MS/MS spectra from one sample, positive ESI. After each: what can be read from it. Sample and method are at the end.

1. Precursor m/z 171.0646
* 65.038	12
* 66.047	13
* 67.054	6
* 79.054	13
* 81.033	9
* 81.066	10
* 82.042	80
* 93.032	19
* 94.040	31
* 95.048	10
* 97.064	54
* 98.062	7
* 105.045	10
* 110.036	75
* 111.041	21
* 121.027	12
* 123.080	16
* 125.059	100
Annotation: Ion C8H11O4+, likely [M+H]+ of C8H10O4; structure open. Estimated probability 0.99. tR 142 s.
Peaks: 65.038 = C5H5+ (loss of C3H6O4); 67.054 = C5H7+ (loss of C3H4O4); 79.054 = C6H7+ (loss of C2H4O4); 81.033 = C5H5O+ (loss of C3H6O3); 94.040 = C6H6O+•; 95.048 = C6H7O+ (loss of C2H4O3); 97.064 = C6H9O+ (loss of C2H2O3); 110.036 = C6H6O2+•; 121.027 = C7H5O2+ (loss of CH6O2); 125.059 = C7H9O2+ (loss of CH2O2)
Possible structures for C8H10O4 [M+H]+ (probability): Penicillic acid, C=C(C)C(=O)C(=CC(=O)O)OC 0.47; 5-hydroxy-4-methoxy-5-prop-1-en-2-ylfuran-2-one, C=C(C)C1(O)OC(=O)C=C1OC 0.08; Aspersclerotiorone G, C=C(OC)C1(O)OC(=O)C=C1C 0.06; 3-methoxy-6,6-dimethylpyran-2,5-dione, COC1=CC(=O)C(C)(C)OC1=O 0.05; not listed 0.34

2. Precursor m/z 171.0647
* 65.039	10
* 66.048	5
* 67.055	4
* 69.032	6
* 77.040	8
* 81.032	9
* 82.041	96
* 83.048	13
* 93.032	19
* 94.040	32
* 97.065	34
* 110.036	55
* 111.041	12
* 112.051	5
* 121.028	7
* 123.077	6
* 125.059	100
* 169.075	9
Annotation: Ion C8H11O4+, likely [M+H]+ of C8H10O4; structure open. Estimated probability 0.99. tR 146 s.
Peaks: 65.039 = C5H5+ (loss of C3H6O4); 69.032 = C4H5O+ (loss of C4H6O3); 83.048 = C5H7O+ (loss of C3H4O3); 93.032 = C6H5O+ (loss of C2H6O3); 94.040 = C6H6O+•; 97.065 = C6H9O+ (loss of C2H2O3); 110.036 = C6H6O2+•; 121.028 = C7H5O2+ (loss of CH6O2); 125.059 = C7H9O2+ (loss of CH2O2)
Possible structures for C8H10O4 [M+H]+ (probability): Penicillic acid, C=C(C)C(=O)C(=CC(=O)O)OC 0.47; 5-hydroxy-4-methoxy-5-prop-1-en-2-ylfuran-2-one, C=C(C)C1(O)OC(=O)C=C1OC 0.08; Aspersclerotiorone G, C=C(OC)C1(O)OC(=O)C=C1C 0.06; 3-methoxy-6,6-dimethylpyran-2,5-dione, COC1=CC(=O)C(C)(C)OC1=O 0.05; not listed 0.34

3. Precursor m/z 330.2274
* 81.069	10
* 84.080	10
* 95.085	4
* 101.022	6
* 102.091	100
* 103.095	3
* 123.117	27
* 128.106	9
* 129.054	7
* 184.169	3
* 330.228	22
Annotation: Ion C17H32NO5+, likely [M+H]+ of C17H31NO5; structure open. Likely class: Fatty Acyls. Estimated probability 0.90. tR 161 s.
Peaks: 81.069 = C6H9+; 84.080 = C5H10N+; 95.085 = C7H11+; 101.022 = C4H5O3+; 102.091 = C5H12NO+; 123.117 = C9H15+; 128.106 = C7H14NO+; 129.054 = C6H9O3+; 330.228 = C17H32NO5+ precursor
Possible structures for C17H31NO5 [M+H]+ (probability): CCOC(=O)CCC(=O)OC1CC(C)(C)N(CCO)C(C)(C)C1 (in silico) 0.20; CCOC(=O)CCC(=O)OC(C)N1C(C)(C)CC(O)CC1(C)C 0.03; not listed 0.77

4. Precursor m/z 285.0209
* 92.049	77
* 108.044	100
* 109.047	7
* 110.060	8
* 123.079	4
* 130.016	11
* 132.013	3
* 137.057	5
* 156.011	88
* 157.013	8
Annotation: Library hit: Sulfachloropyridazine; C10H9ClN4O2S; [M+H]+; Nc1ccc(S(=O)(=O)Nc2ccc(Cl)nn2)cc1. Belongs to Benzenoids > Benzene and substituted derivatives. tR 162 s.
Peaks: 92.049 = C6H6N+ (piece *c1ccc(N)cc1); 108.044 = C6H6NO+ (loss of C4H4ClN3OS); 110.060 = C6H8NO+ (loss of C4H2ClN3OS); 130.016 = C4H5ClN3+ (piece *Nc1ccc(Cl)nn1); 156.011 = C6H6NO2S+ (piece *S(=O)(=O)c1ccc(N)cc1)

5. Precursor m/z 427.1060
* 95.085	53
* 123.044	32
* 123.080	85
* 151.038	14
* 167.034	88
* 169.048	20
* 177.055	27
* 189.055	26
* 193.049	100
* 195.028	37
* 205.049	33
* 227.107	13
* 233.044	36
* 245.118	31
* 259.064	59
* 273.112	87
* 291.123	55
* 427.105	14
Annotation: Ion C19H23O9S+, likely [M+H]+ of C19H22O9S; structure open. Likely class: Macrolides and analogues. Estimated probability 0.95. tR 165 s.
Peaks: 95.085 = C7H11+; 151.038 = C8H7O3+; 167.034 = C8H7O4+; 169.048 = C8H9O4+; 189.055 = C11H9O3+; 193.049 = C10H9O4+; 195.028 = C9H7O5+; 205.049 = C11H9O4+; 233.044 = C12H9O5+ (loss of C7H14O4S); 273.112 = C16H17O4+ (loss of C3H6O5S); 291.123 = C16H19O5+ (loss of C3H4O4S); 427.105 = C19H23O9S+ precursor
Possible structures for C19H22O9S [M+H]+ (probability): CC1CCCC(S(=O)CC(=O)C(=O)O)CC(=O)c2c(O)cc(O)cc2CC(=O)O1 (in silico) 0.07; Cyclosulfoxicurvularin, CC1CCCC2C(C(=O)c3c(O)cc(O)cc3CC(=O)O1)C(O)(C(=O)O)C[S+]2[O-] 0.05; not listed 0.88

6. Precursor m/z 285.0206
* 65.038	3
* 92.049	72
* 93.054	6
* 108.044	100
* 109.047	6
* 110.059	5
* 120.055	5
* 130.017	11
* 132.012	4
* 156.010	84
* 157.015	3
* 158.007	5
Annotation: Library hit: Sulfachloropyridazine; C10H9ClN4O2S; [M+H]+; Nc1ccc(S(=O)(=O)Nc2ccc(Cl)nn2)cc1. Class: Benzenoids > Benzene and substituted derivatives. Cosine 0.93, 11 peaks. tR 166 s.
Peaks: 65.038 = C5H5+; 92.049 = C6H6N+ (piece *c1ccc(N)cc1); 108.044 = C6H6NO+ (loss of C4H4ClN3OS); 120.055 = C6H6N3+ (loss of C4H4ClNO2S); 130.017 = C4H5ClN3+ (piece *Nc1ccc(Cl)nn1); 156.010 = C6H6NO2S+ (piece *S(=O)(=O)c1ccc(N)cc1)

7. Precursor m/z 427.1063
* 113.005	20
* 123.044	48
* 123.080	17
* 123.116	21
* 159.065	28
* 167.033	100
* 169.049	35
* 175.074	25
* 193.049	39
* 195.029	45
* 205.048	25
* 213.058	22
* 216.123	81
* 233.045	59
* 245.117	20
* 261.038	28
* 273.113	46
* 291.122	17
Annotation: Ion C19H23O9S+, likely [M+H]+ of C19H22O9S; structure open. Estimated probability 0.92. tR 178 s.
Peaks: 113.005 = C5H5OS+; 123.116 = C9H15+; 159.065 = C7H11O4+; 167.033 = C8H7O4+; 169.049 = C8H9O4+; 175.074 = C11H11O2+; 193.049 = C10H9O4+; 205.048 = C11H9O4+; 213.058 = C6H13O8+; 261.038 = C13H9O6+ (loss of C6H14O3S); 291.122 = C16H19O5+ (loss of C3H4O4S)
Possible structures for C19H22O9S [M+H]+ (probability): Cyclosulfoxicurvularin, CC1CCCC2C(C(=O)c3c(O)cc(O)cc3CC(=O)O1)C(O)(C(=O)O)C[S+]2[O-] 0.19; not listed 0.81

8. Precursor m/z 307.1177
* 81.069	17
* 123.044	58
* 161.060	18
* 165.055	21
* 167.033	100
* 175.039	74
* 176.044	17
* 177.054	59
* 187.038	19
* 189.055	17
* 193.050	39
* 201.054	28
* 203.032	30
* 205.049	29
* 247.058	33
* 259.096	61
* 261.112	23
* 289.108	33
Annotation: Ion C16H19O6+, likely [M+H]+ of C16H18O6; structure open. Estimated probability 0.92. tR 179 s.
Peaks: 81.069 = C6H9+; 161.060 = C10H9O2+ (loss of C6H10O4); 165.055 = C9H9O3+ (loss of C7H10O3); 167.033 = C8H7O4+ (loss of C8H12O2); 175.039 = C10H7O3+ (loss of C6H12O3); 177.054 = C10H9O3+ (loss of C6H10O3); 187.038 = C11H7O3+ (loss of C5H12O3); 201.054 = C12H9O3+ (loss of C4H10O3); 203.032 = C11H7O4+ (loss of C5H12O2); 205.049 = C11H9O4+ (loss of C5H10O2); 247.058 = C13H11O5+ (loss of C3H8O); 259.096 = C15H15O4+ (loss of CH4O2)
Possible structures for C16H18O6 [M+H]+ (probability): 12-oxocurvularin, CC1CCC(=O)CCC(=O)c2c(O)cc(O)cc2CC(=O)O1 0.24; [IIN-based: Match], CC1CCCC2OC2C(=O)c2c(O)cc(O)cc2CC(=O)O1 0.08; 13-hydroxy-10,11-dehydrocurvularin, CC1CC(O)CC=CC(=O)c2c(O)cc(O)cc2CC(=O)O1 0.04; not listed 0.64

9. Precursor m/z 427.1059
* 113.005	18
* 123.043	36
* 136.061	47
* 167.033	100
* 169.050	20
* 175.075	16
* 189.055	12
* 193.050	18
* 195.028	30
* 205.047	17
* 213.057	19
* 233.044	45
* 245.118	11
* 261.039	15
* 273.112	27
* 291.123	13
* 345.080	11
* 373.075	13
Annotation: Ion C19H23O9S+, likely [M+H]+ of C19H22O9S; structure open. Estimated probability 0.96. tR 179 s.
Peaks: 113.005 = C5H5OS+; 167.033 = C8H7O4+; 169.050 = C8H9O4+; 175.075 = C11H11O2+; 195.028 = C9H7O5+; 213.057 = C10H13O3S+; 233.044 = C12H9O5+ (loss of C7H14O4S); 261.039 = C13H9O6+ (loss of C6H14O3S); 273.112 = C16H17O4+ (loss of C3H6O5S)
Possible structures for C19H22O9S [M+H]+ (probability): Cyclosulfoxicurvularin, CC1CCCC2C(C(=O)c3c(O)cc(O)cc3CC(=O)O1)C(O)(C(=O)O)C[S+]2[O-] 0.12; not listed 0.88

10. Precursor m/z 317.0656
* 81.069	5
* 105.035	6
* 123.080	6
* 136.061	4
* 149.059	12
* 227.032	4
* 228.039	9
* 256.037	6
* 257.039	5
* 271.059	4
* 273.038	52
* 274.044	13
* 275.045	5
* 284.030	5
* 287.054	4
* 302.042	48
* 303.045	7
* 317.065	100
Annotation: Composition C16H13O7+; not identified further. Estimated probability 1.00. tR 181 s.
Peaks: 149.059 = C9H9O2+ (loss of C7H4O5); 227.032 = C13H7O4+ (loss of C3H6O3); 228.039 = C13H8O4+•; 256.037 = C14H8O5+•; 271.059 = C15H11O5+ (loss of CH2O2); 273.038 = C14H9O6+ (loss of C2H4O); 287.054 = C15H11O6+ (loss of CH2O); 302.042 = C15H10O7+•; 317.065 = C16H13O7+ precursor

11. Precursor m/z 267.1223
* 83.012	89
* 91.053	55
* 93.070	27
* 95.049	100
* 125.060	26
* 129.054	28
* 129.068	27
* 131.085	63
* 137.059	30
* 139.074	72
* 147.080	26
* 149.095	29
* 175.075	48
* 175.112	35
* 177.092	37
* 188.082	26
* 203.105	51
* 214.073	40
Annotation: Ion C14H19O5+, likely [M+H]+ of C14H18O5; structure open. Estimated probability 0.94. tR 185 s.
Peaks: 83.012 = C4H3O2+ (loss of C10H16O3); 91.053 = C7H7+ (loss of C7H12O5); 93.070 = C7H9+ (loss of C7H10O5); 95.049 = C6H7O+ (loss of C8H12O4); 125.060 = C7H9O2+ (loss of C7H10O3); 129.054 = C6H9O3+ (loss of C8H10O2); 131.085 = C10H11+ (loss of C4H8O5); 139.074 = C8H11O2+ (loss of C6H8O3); 147.080 = C10H11O+ (loss of C4H8O4); 149.095 = C10H13O+ (loss of C4H6O4); 175.075 = C11H11O2+ (loss of C3H8O3); 175.112 = C12H15O+ (loss of C2H4O4); 188.082 = C12H12O2+•; 203.105 = C13H15O2+ (loss of CH2O2 + H2O)
Possible structures for C14H18O5 [M+H]+ (probability): 5-hydroxyvertinolide, CC=CC=CC(=O)CC(O)C1(C)OC(=O)C(C)=C1O 0.11; not listed 0.89

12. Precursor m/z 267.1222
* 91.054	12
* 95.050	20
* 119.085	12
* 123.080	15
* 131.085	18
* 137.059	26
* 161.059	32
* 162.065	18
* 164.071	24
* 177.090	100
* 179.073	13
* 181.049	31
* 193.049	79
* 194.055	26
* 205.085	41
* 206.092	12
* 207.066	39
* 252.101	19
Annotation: Composition C14H19O5+; not identified further. Estimated probability 0.99. tR 189 s.
Peaks: 91.054 = C7H7+ (loss of C7H12O5); 95.050 = C6H7O+ (loss of C8H12O4); 119.085 = C9H11+ (loss of C5H8O5); 131.085 = C10H11+ (loss of C4H8O5); 161.059 = C10H9O2+ (loss of C4H10O3); 177.090 = C11H13O2+ (loss of C3H6O3); 181.049 = C9H9O4+ (loss of C5H10O); 193.049 = C10H9O4+ (loss of C4H10O); 205.085 = C12H13O3+ (loss of C2H6O2); 206.092 = C12H14O3+•

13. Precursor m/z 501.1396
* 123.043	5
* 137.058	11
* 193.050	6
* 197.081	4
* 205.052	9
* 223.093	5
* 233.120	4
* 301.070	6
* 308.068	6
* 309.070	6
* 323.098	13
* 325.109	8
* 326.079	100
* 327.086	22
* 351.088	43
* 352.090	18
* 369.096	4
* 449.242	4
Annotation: Unknown. tR 191 s.

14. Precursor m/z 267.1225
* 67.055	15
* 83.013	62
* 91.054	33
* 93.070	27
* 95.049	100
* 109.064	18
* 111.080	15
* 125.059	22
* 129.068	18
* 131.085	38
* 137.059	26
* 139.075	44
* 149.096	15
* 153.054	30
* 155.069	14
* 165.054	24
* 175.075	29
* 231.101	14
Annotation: Ion C14H19O5+, likely [M+H]+ of C14H18O5; structure open. Estimated probability 0.96. tR 193 s.
Peaks: 67.055 = C5H7+; 83.013 = C4H3O2+ (loss of C10H16O3); 91.054 = C7H7+ (loss of C7H12O5); 93.070 = C7H9+ (loss of C7H10O5); 95.049 = C6H7O+ (loss of C8H12O4); 109.064 = C7H9O+ (loss of C7H10O4); 111.080 = C7H11O+ (loss of C7H8O4); 125.059 = C7H9O2+ (loss of C7H10O3); 131.085 = C10H11+ (loss of C4H8O5); 139.075 = C8H11O2+ (loss of C6H8O3); 149.096 = C10H13O+ (loss of C4H6O4); 153.054 = C8H9O3+ (loss of C6H10O2); 155.069 = C8H11O3+ (loss of C6H8O2); 165.054 = C9H9O3+ (loss of C5H10O2); 175.075 = C11H11O2+ (loss of C3H8O3); 231.101 = C14H15O3+ (loss of 2 H2O)
Possible structures for C14H18O5 [M+H]+ (probability): 5-hydroxyvertinolide, CC=CC=CC(=O)CC(O)C1(C)OC(=O)C(C)=C1O 0.11; not listed 0.89

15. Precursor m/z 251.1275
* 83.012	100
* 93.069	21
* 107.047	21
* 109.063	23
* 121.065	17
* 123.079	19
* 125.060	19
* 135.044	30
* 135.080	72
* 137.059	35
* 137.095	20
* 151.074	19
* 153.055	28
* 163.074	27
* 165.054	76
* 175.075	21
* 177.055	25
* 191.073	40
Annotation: Composition C14H19O4+; not identified further. Estimated probability 1.00. tR 198 s.
Peaks: 83.012 = C4H3O2+ (loss of C10H16O2); 93.069 = C7H9+ (loss of C7H10O4); 121.065 = C8H9O+ (loss of C6H10O3); 135.044 = C8H7O2+ (loss of C6H12O2); 135.080 = C9H11O+ (loss of C5H8O3); 137.095 = C9H13O+ (loss of C5H6O3); 151.074 = C9H11O2+ (loss of C5H8O2); 153.055 = C8H9O3+ (loss of C6H10O); 163.074 = C10H11O2+ (loss of C4H8O2); 165.054 = C9H9O3+ (loss of C5H10O); 175.075 = C11H11O2+ (loss of C3H8O2); 177.055 = C10H9O3+ (loss of C4H10O)

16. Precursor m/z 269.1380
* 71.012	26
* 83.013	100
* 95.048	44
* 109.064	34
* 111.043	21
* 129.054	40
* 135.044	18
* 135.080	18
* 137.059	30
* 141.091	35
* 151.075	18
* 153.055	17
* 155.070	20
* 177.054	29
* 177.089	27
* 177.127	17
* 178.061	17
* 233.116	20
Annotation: Ion C14H21O5+, likely [M+H]+ of C14H20O5; structure open. Estimated probability 0.94. tR 198 s.
Peaks: 71.012 = C3H3O2+ (loss of C11H18O3); 83.013 = C4H3O2+ (loss of C10H18O3); 95.048 = C6H7O+ (loss of C8H14O4); 109.064 = C7H9O+ (loss of C7H12O4); 111.043 = C6H7O2+ (loss of C8H14O3); 129.054 = C6H9O3+ (loss of C8H12O2); 135.044 = C8H7O2+ (loss of C6H14O3); 135.080 = C9H11O+ (loss of C5H10O4); 141.091 = C8H13O2+ (loss of C6H8O3); 151.075 = C9H11O2+ (loss of C5H10O3); 155.070 = C8H11O3+ (loss of C6H10O2); 177.089 = C11H13O2+ (loss of C3H8O3); 177.127 = C12H17O+ (loss of C2H4O4); 178.061 = C10H10O3+•; 233.116 = C14H17O3+ (loss of 2 H2O)

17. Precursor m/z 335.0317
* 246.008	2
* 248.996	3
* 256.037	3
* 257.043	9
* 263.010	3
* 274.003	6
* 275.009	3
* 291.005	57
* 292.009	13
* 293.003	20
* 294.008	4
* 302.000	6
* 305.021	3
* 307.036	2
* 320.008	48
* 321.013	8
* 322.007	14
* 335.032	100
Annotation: Ion C16H12ClO6+, likely [M+H]+ of C16H11ClO6; structure open. Estimated probability 0.94. tR 209 s.
Peaks: 257.043 = C14H9O5+ (loss of C2H3ClO); 263.010 = C13H8ClO4+ (loss of C3H4O2); 274.003 = C14H7ClO4+•; 291.005 = C14H8ClO5+ (loss of C2H4O); 307.036 = C15H12ClO5+ (loss of CO); 320.008 = C15H9ClO6+•; 335.032 = C16H12ClO6+ precursor

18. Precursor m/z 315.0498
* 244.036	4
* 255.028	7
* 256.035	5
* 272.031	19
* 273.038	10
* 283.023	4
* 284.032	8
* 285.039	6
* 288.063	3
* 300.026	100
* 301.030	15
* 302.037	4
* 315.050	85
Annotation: Ion C16H11O7+, likely [M+H]+ of C16H10O7; structure open. Estimated probability 0.88. tR 211 s.
Peaks: 272.031 = C14H8O6+•; 273.038 = C14H9O6+ (loss of C2H2O); 285.039 = C15H9O6+ (loss of CH2O); 300.026 = C15H8O7+•; 315.050 = C16H11O7+ precursor

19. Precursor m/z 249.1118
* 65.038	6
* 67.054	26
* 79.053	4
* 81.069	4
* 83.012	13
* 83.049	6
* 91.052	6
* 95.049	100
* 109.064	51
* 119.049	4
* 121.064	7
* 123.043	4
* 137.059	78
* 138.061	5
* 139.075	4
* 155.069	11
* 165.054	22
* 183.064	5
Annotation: Composition C14H17O4+; not identified further. Estimated probability 1.00. tR 212 s.
Peaks: 65.038 = C5H5+ (loss of C9H12O4); 67.054 = C5H7+ (loss of C9H10O4); 81.069 = C6H9+ (loss of C8H8O4); 83.012 = C4H3O2+ (loss of C10H14O2); 83.049 = C5H7O+ (loss of C9H10O3); 95.049 = C6H7O+ (loss of C8H10O3); 109.064 = C7H9O+ (loss of C7H8O3); 119.049 = C8H7O+ (loss of C6H10O3); 121.064 = C8H9O+ (loss of C6H8O3); 139.075 = C8H11O2+ (loss of C6H6O2); 155.069 = C8H11O3+ (loss of C6H6O); 165.054 = C9H9O3+ (loss of C5H8O); 183.064 = C9H11O4+ (loss of C5H6)

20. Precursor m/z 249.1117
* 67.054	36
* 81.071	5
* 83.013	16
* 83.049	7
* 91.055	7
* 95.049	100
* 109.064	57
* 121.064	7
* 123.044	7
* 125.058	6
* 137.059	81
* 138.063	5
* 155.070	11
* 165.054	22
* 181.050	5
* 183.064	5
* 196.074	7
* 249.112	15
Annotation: Composition C14H17O4+; not identified further. Estimated probability 1.00. tR 213 s.
Peaks: 67.054 = C5H7+ (loss of C9H10O4); 83.013 = C4H3O2+ (loss of C10H14O2); 83.049 = C5H7O+ (loss of C9H10O3); 95.049 = C6H7O+ (loss of C8H10O3); 109.064 = C7H9O+ (loss of C7H8O3); 121.064 = C8H9O+ (loss of C6H8O3); 155.070 = C8H11O3+ (loss of C6H6O); 165.054 = C9H9O3+ (loss of C5H8O); 183.064 = C9H11O4+ (loss of C5H6)

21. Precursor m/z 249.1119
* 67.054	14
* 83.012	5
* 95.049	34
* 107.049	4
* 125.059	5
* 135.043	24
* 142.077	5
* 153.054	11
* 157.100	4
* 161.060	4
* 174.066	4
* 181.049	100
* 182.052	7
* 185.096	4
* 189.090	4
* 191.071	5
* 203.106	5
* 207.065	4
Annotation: Composition C14H17O4+; not identified further. Estimated probability 1.00. tR 217 s.
Peaks: 67.054 = C5H7+ (loss of C9H10O4); 83.012 = C4H3O2+ (loss of C10H14O2); 95.049 = C6H7O+ (loss of C8H10O3); 107.049 = C7H7O+ (loss of C7H10O3); 125.059 = C7H9O2+ (loss of C7H8O2); 135.043 = C8H7O2+ (loss of C6H10O2); 153.054 = C8H9O3+ (loss of C6H8O); 157.100 = C12H13+ (loss of C2H4O4); 181.049 = C9H9O4+ (loss of C5H8); 189.090 = C12H13O2+ (loss of C2H4O2); 203.106 = C13H15O2+ (loss of CH2O2)

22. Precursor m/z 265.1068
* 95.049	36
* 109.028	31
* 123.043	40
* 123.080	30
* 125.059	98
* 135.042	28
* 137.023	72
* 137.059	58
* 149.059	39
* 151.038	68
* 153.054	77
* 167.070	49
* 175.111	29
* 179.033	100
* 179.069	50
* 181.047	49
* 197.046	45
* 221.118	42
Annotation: Composition C14H17O5+; not identified further. Estimated probability 0.99. tR 218 s.
Peaks: 95.049 = C6H7O+ (loss of C8H10O4); 109.028 = C6H5O2+ (loss of C8H12O3); 125.059 = C7H9O2+ (loss of C7H8O3); 137.023 = C7H5O3+ (loss of C7H12O2); 149.059 = C9H9O2+ (loss of C5H8O3); 151.038 = C8H7O3+ (loss of C6H10O2); 153.054 = C8H9O3+ (loss of C6H8O2); 167.070 = C9H11O3+ (loss of C5H6O2); 175.111 = C12H15O+ (loss of C2H2O4); 179.033 = C9H7O4+ (loss of C5H10O); 179.069 = C10H11O3+ (loss of C4H6O2)

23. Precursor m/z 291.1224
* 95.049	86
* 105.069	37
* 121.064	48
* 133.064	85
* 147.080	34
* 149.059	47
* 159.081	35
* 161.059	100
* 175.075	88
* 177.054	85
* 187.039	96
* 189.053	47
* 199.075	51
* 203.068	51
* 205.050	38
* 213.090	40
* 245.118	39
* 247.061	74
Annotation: Composition C16H19O5+; not identified further. Estimated probability 1.00. tR 224 s.
Peaks: 95.049 = C6H7O+ (loss of C10H12O4); 105.069 = C8H9+ (loss of C8H10O5); 121.064 = C8H9O+ (loss of C8H10O4); 133.064 = C9H9O+ (loss of C7H10O4); 147.080 = C10H11O+ (loss of C6H8O4); 149.059 = C9H9O2+ (loss of C7H10O3); 161.059 = C10H9O2+ (loss of C6H10O3); 175.075 = C11H11O2+ (loss of C5H8O3); 177.054 = C10H9O3+ (loss of C6H10O2); 187.039 = C11H7O3+ (loss of C5H12O2); 189.053 = C11H9O3+ (loss of C5H10O2); 199.075 = C13H11O2+ (loss of C3H8O3); 203.068 = C12H11O3+ (loss of C4H8O2); 213.090 = C14H13O2+ (loss of C2H6O3)

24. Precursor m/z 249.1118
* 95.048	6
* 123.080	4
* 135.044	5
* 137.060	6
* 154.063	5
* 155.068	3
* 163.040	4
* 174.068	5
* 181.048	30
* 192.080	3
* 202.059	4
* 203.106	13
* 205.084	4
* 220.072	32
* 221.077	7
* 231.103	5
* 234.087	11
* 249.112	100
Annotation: Ion C14H17O4+, likely [M+H]+ of C14H16O4; structure open. Likely class: Benzopyrans. Estimated probability 0.93. tR 232 s.
Peaks: 95.048 = C6H7O+ (loss of C8H10O3); 135.044 = C8H7O2+ (loss of C6H10O2); 181.048 = C9H9O4+ (loss of C5H8); 203.106 = C13H15O2+ (loss of CH2O2); 220.072 = C12H12O4+•; 234.087 = C13H14O4+•; 249.112 = C14H17O4+ precursor

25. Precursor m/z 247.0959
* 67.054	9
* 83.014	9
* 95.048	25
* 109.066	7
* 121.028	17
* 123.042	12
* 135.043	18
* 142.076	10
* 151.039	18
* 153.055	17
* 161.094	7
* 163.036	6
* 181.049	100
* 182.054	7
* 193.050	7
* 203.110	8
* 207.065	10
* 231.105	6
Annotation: Composition C14H15O4+; not identified further. Estimated probability 0.99. tR 238 s.
Peaks: 67.054 = C5H7+ (loss of C9H8O4); 95.048 = C6H7O+ (loss of C8H8O3); 121.028 = C7H5O2+ (loss of C7H10O2); 135.043 = C8H7O2+ (loss of C6H8O2); 151.039 = C8H7O3+ (loss of C6H8O); 153.055 = C8H9O3+ (loss of C6H6O); 181.049 = C9H9O4+ (loss of C5H6); 207.065 = C11H11O4+ (loss of C3H4)

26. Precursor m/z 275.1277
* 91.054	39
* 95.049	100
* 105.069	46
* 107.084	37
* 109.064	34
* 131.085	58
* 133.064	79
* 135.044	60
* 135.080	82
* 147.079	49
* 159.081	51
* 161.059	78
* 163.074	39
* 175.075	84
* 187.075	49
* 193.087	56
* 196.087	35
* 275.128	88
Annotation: Composition C16H19O4+; not identified further. Estimated probability 1.00. tR 250 s.
Peaks: 91.054 = C7H7+ (loss of C9H12O4); 95.049 = C6H7O+ (loss of C10H12O3); 105.069 = C8H9+ (loss of C8H10O4); 107.084 = C8H11+ (loss of C8H8O4); 109.064 = C7H9O+ (loss of C9H10O3); 131.085 = C10H11+ (loss of C6H8O4); 133.064 = C9H9O+ (loss of C7H10O3); 135.044 = C8H7O2+ (loss of C8H12O2); 135.080 = C9H11O+ (loss of C7H8O3); 147.079 = C10H11O+ (loss of C6H8O3); 159.081 = C11H11O+ (loss of C5H8O3); 161.059 = C10H9O2+ (loss of C6H10O2); 163.074 = C10H11O2+ (loss of C6H8O2); 175.075 = C11H11O2+ (loss of C5H8O2); 187.075 = C12H11O2+ (loss of C4H8O2); 196.087 = C14H12O+•; 275.128 = C16H19O4+ precursor

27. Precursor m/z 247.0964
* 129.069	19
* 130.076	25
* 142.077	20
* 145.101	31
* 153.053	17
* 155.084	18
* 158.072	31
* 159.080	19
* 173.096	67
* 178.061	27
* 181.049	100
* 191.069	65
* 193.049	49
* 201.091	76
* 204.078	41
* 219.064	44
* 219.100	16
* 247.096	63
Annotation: Composition C14H15O4+; not identified further. Estimated probability 1.00. tR 256 s.
Peaks: 129.069 = C10H9+ (loss of C4H6O4); 130.076 = C10H10+•; 142.077 = C11H10+•; 145.101 = C11H13+ (loss of C3H2O4); 153.053 = C8H9O3+ (loss of C6H6O); 155.084 = C12H11+ (loss of C2H4O4); 158.072 = C11H10O+•; 159.080 = C11H11O+ (loss of C3H4O3); 173.096 = C12H13O+ (loss of C2H2O3); 178.061 = C10H10O3+•; 181.049 = C9H9O4+ (loss of C5H6); 191.069 = C11H11O3+ (loss of C3H4O); 193.049 = C10H9O4+ (loss of C4H6); 201.091 = C13H13O2+ (loss of CH2O2); 219.064 = C12H11O4+ (loss of C2H4); 219.100 = C13H15O3+ (loss of CO); 247.096 = C14H15O4+ precursor

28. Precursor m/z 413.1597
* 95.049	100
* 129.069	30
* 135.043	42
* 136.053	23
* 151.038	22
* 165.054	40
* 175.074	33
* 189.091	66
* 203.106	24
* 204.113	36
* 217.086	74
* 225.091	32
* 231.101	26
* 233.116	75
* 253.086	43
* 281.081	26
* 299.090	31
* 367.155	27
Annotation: Composition C23H25O7+; not identified further. Estimated probability 1.00. tR 261 s.
Peaks: 95.049 = C6H7O+; 129.069 = C10H9+; 135.043 = C8H7O2+; 151.038 = C8H7O3+; 165.054 = C9H9O3+; 175.074 = C11H11O2+; 189.091 = C12H13O2+; 203.106 = C13H15O2+; 204.113 = C13H16O2+•; 217.086 = C13H13O3+ (loss of C10H12O4); 231.101 = C14H15O3+ (loss of C9H10O4); 233.116 = C14H17O3+ (loss of C9H8O4); 281.081 = C17H13O4+ (loss of C6H12O3); 299.090 = C17H15O5+ (loss of C6H10O2)

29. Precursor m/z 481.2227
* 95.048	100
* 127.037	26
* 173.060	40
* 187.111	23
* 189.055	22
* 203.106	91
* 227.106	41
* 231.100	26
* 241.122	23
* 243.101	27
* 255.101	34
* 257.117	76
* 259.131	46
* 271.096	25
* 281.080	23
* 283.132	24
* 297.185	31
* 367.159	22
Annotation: Composition C28H33O7+; not identified further. Estimated probability 1.00. tR 279 s.
Peaks: 95.048 = C6H7O+; 173.060 = C11H9O2+; 187.111 = C13H15O+; 203.106 = C13H15O2+; 227.106 = C15H15O2+; 231.100 = C14H15O3+; 241.122 = C16H17O2+; 243.101 = C15H15O3+; 255.101 = C16H15O3+; 257.117 = C16H17O3+; 259.131 = C16H19O3+; 271.096 = C16H15O4+; 281.080 = C17H13O4+; 283.132 = C18H19O3+ (loss of C10H14O4)

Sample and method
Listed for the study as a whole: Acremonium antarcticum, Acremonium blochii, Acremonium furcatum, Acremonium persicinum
Instrument: impact HD
Preparation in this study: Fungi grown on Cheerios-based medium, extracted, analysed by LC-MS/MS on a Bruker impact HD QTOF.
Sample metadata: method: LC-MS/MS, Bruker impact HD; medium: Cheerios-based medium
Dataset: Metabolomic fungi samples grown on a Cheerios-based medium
